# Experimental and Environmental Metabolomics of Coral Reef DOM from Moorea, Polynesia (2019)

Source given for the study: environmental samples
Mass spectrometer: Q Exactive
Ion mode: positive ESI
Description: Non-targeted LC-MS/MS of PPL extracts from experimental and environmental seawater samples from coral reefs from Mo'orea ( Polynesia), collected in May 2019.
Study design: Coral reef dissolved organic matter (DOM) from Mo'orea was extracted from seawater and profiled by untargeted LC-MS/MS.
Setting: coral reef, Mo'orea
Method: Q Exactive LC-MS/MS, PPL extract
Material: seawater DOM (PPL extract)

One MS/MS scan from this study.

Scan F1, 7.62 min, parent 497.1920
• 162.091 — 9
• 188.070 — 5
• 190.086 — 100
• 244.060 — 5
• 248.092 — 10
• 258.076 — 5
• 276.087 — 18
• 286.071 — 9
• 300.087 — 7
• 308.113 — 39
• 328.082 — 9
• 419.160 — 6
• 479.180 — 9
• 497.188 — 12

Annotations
F1 (497.1920): Likely formula C26H28N2O8 ([M+H]+, ion C26H29N2O8+). Confidence 0.86.
Annotated peaks: m/z 497.188 precursor; m/z 479.180 C26H27N2O7+; m/z 419.160 C24H23N2O5+; m/z 328.082 C17H14NO6+; m/z 308.113 C15H18NO6+; m/z 300.087 C16H14NO5+; m/z 286.071 C15H12NO5+; m/z 276.087 C14H14NO5+; m/z 258.076 C14H12NO4+; m/z 248.092 C13H14NO4+; m/z 244.060 C13H10NO4+; m/z 190.086 C11H12NO2+; m/z 188.070 C11H10NO2+; m/z 162.091 C10H12NO+
